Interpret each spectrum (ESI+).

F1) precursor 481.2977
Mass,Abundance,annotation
383.3282,100,C27H43O+ (loss of H2O4S)
365.3178,76,
253.1997,50,C16H29S+
199.1493,50,C15H19+
173.1345,48,
159.1216,46,C9H19S+
145.1040,45,C8H17S+
147.1183,45,
215.1815,44,C13H27S+
171.1178,42,C13H15+
213.1689,41,C13H25S+
107.0909,34,
255.2070,34,
161.1332,33,C12H17+
257.2301,33,C16H33S+
271.2425,33,C20H31+
227.1803,33,C17H23+
324.3252,32,
95.0935,31,
149.1346,29,
135.1219,29,
133.1063,29,
-> Level 3: related to the [M+H-2H2O]+ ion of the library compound, CC(CCCC(C)(O)COS(=O)(=O)O)C1CCC2C3C(O)CC4CC(O)CCC4(C)C3CC(O)C12C, with -O (-15.9949 Da). Ion formula C27H45O5S+. The link is tentative. Eluted at 329 s.

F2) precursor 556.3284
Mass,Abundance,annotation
395.2927,100,C27H39O2+
377.2841,96,C27H37O+
253.1975,69,C16H29S+
251.1784,65,C19H23+
126.0251,65,
502.2933,62,C26H46O7S+•
520.3006,58,
269.1911,50,C19H25O+
411.2916,47,
145.1047,43,C8H17S+
213.1682,39,C13H25S+
250.1077,35,C13H16NO4+
536.2975,34,
554.3857,33,
457.3281,31,C29H45O4+ (loss of H5NO3S)
337.2512,31,
236.0619,29,
503.2964,29,
378.2833,28,
367.2984,28,C26H39O+
413.3003,28,
396.2986,28,
-> Ion formula C29H50NO7S+; adduct and structure open. Eluted at 274 s.
Possible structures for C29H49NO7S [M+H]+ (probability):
  10% CC(CCCC(C)C1CCC2C3C(O)CC4CC(=O)CCC4(C)C3CC(O)C12C)C(=O)NCCS(=O)(=O)O (in silico)
  90% other

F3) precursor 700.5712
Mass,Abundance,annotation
264.2687,100,C18H34N+
265.2715,18,
282.2789,14,C18H36NO+
252.2687,11,C17H34N+
520.5060,10,C34H66NO2+
502.4954,4,C34H64NO+
521.5096,4,
682.5602,3,
283.2818,3,
504.5125,2,
683.5593,2,
-> Level 3: HexCer 18:1;O2/16:0 | C40H77NO8 | [M+H]+. Double-bond positions are not determined. Eluted at 519 s.

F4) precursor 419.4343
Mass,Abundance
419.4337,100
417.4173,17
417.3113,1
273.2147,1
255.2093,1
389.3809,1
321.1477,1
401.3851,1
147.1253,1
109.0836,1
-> No annotation. Eluted at 468 s.

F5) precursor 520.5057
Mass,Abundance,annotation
264.2675,100,C18H34N+
265.2700,18,
282.2777,14,C18H36NO+
252.2701,13,C17H34N+
283.2787,3,
256.2647,2,
-> Head-group and chain ions give ceramide: Cer 18:1;O2/16:0, C34H67NO3, [M+H-H2O]+. Double-bond positions are not determined. Eluted at 561 s.

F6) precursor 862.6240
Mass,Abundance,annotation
264.2681,100,C18H34N+
184.0758,38,
520.5071,38,C34H66NO2+
265.2703,20,
521.5098,13,
282.2774,12,C18H36NO+
252.2685,11,C17H34N+
502.4966,8,C34H64NO+
520.4378,5,
844.5970,4,
682.5594,4,C40H76NO7+
859.5818,3,
490.4920,3,
504.5024,3,
207.9972,3,
503.5035,3,
283.0177,3,
845.6117,3,
185.0804,3,
283.2849,2,
860.5877,2,
522.5163,2,
-> C46H87NO13, [M+H]+: Hex2Cer 18:1;O2/16:0 or an isomer (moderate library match). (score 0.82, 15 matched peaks). Eluted at 499 s.

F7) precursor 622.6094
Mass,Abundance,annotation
264.2672,100,C18H34N+
265.2722,18,
282.2795,14,C18H36NO+
252.2674,9,C17H34N+
539.9989,6,
348.3549,5,
558.0143,3,
619.5887,3,
283.2738,3,
320.3299,3,
340.3530,3,
604.5815,3,
266.2740,3,
284.2862,3,
349.3499,2,
253.2681,2,
393.9679,2,
-> Level 3: Cer 18:1;O2/22:0 | C40H79NO3 | [M+H]+. Eluted at 694 s.

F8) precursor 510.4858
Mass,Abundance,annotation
264.2682,100,C18H34N+
265.2714,20,
282.2796,15,C18H36NO+
252.2688,13,C17H34N+
283.2804,4,
253.2699,3,
228.2347,2,
-> Head-group and chain ions give ceramide: Cer 18:1;O2/14:0, C32H63NO3, [M+H]+. Double-bond positions are not determined. Eluted at 535 s.

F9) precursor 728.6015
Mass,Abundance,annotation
264.2688,100,C18H34N+
265.2722,19,
282.2798,13,C18H36NO+
548.5366,10,C36H70NO2+
252.2689,9,C17H34N+
530.5250,4,
710.5912,4,C42H80NO7+ (loss of H2O)
549.5399,4,
283.2833,3,
184.0755,3,
266.2755,2,
284.2952,2,
532.5439,2,
253.2705,2,
531.5284,2,
-> [M+H]+ of HexCer 18:1;O2/18:0, C42H81NO8 (rule-based lipid annotation). Eluted at 546 s.

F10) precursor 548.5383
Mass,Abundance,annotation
264.2687,100,C18H34N+
282.2804,23,C18H36NO+
265.2696,23,
252.2693,13,C17H34N+
546.5786,10,
546.5232,7,
545.5723,6,
546.4885,5,
264.1967,5,
253.2671,5,
545.5165,4,
545.3995,3,
293.2994,3,
546.4252,3,
284.2904,3,
529.4839,3,
266.2859,3,
307.3078,3,
545.3556,2,
120.0515,2,
283.2652,2,
-> Lipid: Cer 18:1;O2/18:0 (C36H71NO3, [M+H-H2O]+). Double-bond positions are not determined. Eluted at 596 s.

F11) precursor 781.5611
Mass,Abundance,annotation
355.2618,100,C24H35O2+
373.2723,78,C24H37O3+
337.2518,31,C24H33O+
356.2654,26,
357.2765,23,C24H37O2+
391.2821,20,C24H39O4+
374.2751,20,
338.2549,8,
392.2852,6,
319.2405,4,C24H31+
309.2577,4,C23H33+
358.2801,4,
375.2818,4,
339.2654,4,
247.1698,3,
393.2636,2,
191.1458,2,
-> Ion formula C48H77O8+; adduct and structure open. Eluted at 319 s.

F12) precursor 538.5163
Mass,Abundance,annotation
264.2681,100,C18H34N+
265.2713,22,
282.2780,15,C18H36NO+
252.2688,14,C17H34N+
283.2810,3,
253.2693,2,
256.2631,2,
-> [M+H]+ of Cer 18:1;O2/16:0, C34H67NO3 (rule-based lipid annotation). Eluted at 561 s.

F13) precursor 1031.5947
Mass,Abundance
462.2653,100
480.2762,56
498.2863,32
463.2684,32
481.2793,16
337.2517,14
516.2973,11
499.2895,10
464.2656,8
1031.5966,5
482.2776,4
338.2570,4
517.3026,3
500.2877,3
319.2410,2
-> Ion formula C52H91N2O14S2+; adduct and structure open. Eluted at 256 s.
Possible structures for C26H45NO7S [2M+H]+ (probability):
  30% Taurocholic acid, CC(CCC(=O)NCCS(=O)(=O)O)C1CCC2C3C(O)CC4CC(O)CCC4(C)C3CC(O)C12C
  3% CC1CC(O)CC2CC(O)C3C(CC(O)C4(C)C(C(C)CCC(=O)NCCS(=O)(=O)O)CCC34)C12
  67% other

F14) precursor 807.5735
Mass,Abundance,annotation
415.2799,100,C24H40NaO4+
413.2652,28,C24H38NaO4+
416.2831,28,
433.2913,17,
357.2764,12,
358.2814,11,
414.2685,8,
434.2951,5,
417.2870,5,
359.2824,3,
419.2758,2,
359.2205,2,
-> Ion formula C48H80NaO8+; adduct and structure open. Eluted at 340 s.

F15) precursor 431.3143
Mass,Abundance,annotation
395.2930,100,C27H39O2+ (loss of 2 H2O)
145.1048,38,
269.1897,37,C19H25O+
287.2015,36,C19H27O2+
377.2821,31,C27H37O+ (loss of 3 H2O)
396.2954,31,
413.3033,27,C27H41O3+ (loss of H2O)
235.1700,27,C15H23O2+
225.1651,27,C17H21+
251.1803,25,
143.0894,24,
171.1200,21,
159.1215,21,
313.2184,19,C21H29O2+
183.1206,19,
185.1371,18,
169.1045,18,
223.1483,17,C17H19+
253.1945,17,C19H25+
119.0901,16,
173.1366,16,
133.1047,15,
-> Ion formula C27H43O4+; adduct and structure open. Class: Steroids and steroid derivatives. Eluted at 326 s.
Possible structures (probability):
  13% CC(CCCC(C)C1CCC2C3C(O)CC4CC(O)C(O)CC4(C)C3CC(O)C12C)C(=O)O as [M+H-2H2O]+
  5% CC1=C(CCC(C)CO)OC2CC3C4CCC5CC(O)CCC5(C)C4CC(=O)C3(C)C12 as [M+H]+
  82% other

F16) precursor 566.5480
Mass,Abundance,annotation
264.2682,100,C18H34N+
265.2699,20,
282.2785,18,C18H36NO+
252.2693,14,C17H34N+
253.2706,3,
283.2784,3,
292.2981,2,
-> Cer 18:1;O2/18:0, C36H71NO3, [M+H]+; ceramide by its class-specific fragments. Double-bond positions are not determined. Eluted at 594 s.

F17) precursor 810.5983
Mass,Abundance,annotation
184.0759,100,C12H10NO+
146.9855,17,C4H4O4P+
625.5170,10,
808.5867,8,
749.5110,7,
185.0788,6,
626.5190,6,
810.5974,4,precursor
603.5316,4,
750.5130,3,
604.5379,3,
-> C46H85NO8P+; most likely C46H84NO8P as [M+H]+. No structure assigned. Class: Glycerophospholipids. Eluted at 433 s.

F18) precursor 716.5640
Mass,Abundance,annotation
264.2693,100,C18H34N+
184.0757,49,C12H10NO+
252.2689,24,C17H34N+
265.2706,19,
518.4890,14,C38H62+•
282.2760,12,
536.5028,10,
519.4903,9,
272.2571,7,
506.4876,6,
253.2718,5,
287.1427,4,
537.5018,4,
520.5046,4,
185.0756,3,
536.4534,3,
254.2488,3,
518.4221,3,
713.4806,3,
538.5121,3,
714.4919,3,
376.3520,3,
-> Level 3: C40H77NO9 | [M+H]+ | HexCer 34:1;O3 or isomer. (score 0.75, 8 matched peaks). Eluted at 513 s.

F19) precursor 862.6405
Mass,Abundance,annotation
387.2872,100,C25H39O3+
369.2767,96,C25H37O2+
370.2809,27,
388.2898,26,
395.2921,19,C27H39O2+
471.3040,16,C36H39+
413.3028,14,C27H41O3+
440.3385,12,C25H46NO5+
405.2975,12,C25H41O4+
396.2957,11,C19H42NO7+
414.3053,10,
337.2527,8,C24H33O+
466.3517,6,C27H48NO5+
415.3165,5,
472.3066,4,
406.2988,4,
389.2938,4,
423.3084,4,
397.3032,4,
441.3403,4,
371.2825,4,
473.3156,3,
-> Ion formula C50H88NO10+; adduct and structure open. This ion alone may not settle the call. Eluted at 337 s.

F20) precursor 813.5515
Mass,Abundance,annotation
353.2465,100,C24H33O2+
389.2672,52,C24H37O4+
371.2570,45,C24H35O3+
354.2508,26,
407.2761,22,C31H35+
335.2360,20,C24H31O+
372.2598,12,
390.2705,12,
271.1700,10,C18H23O2+
355.2589,9,
307.2404,7,C23H31+
245.1544,7,C16H21O2+
243.1398,7,C16H19O2+
408.2792,6,
336.2419,5,
317.2264,4,C24H29+
373.2708,4,
325.2508,4,
391.2697,2,
-> Ion formula C48H77O10+; adduct and structure open. Eluted at 281 s.

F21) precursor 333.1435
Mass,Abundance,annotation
241.0980,100,C14H13N2O2+ (loss of C3H8O3)
226.0755,35,C13H10N2O2+•
283.1061,31,C16H15N2O3+ (loss of CH6O2)
255.1125,24,C15H15N2O2+ (loss of C2H6O3)
240.0889,18,C14H12N2O2+•
229.0991,17,C13H13N2O2+
213.1042,17,
242.1033,17,
257.1284,13,C15H17N2O2+ (loss of C2H4O3)
227.1166,13,C14H15N2O+
212.0953,9,
198.0811,8,
137.0620,7,
227.0811,7,
191.1187,6,C11H15N2O+
284.1088,6,
331.1973,5,
285.1209,5,
316.1682,5,
225.0635,5,
170.1028,5,
256.1163,5,
-> C17H21N2O5+; most likely C17H20N2O5 as [M+H]+. No structure assigned. Eluted at 222 s.

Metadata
Source given for the study: animalia
Mass spectrometer: maXis
Preparation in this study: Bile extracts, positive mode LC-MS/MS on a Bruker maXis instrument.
Method: positive mode LC-MS/MS, maXis
Material: bile
Dataset: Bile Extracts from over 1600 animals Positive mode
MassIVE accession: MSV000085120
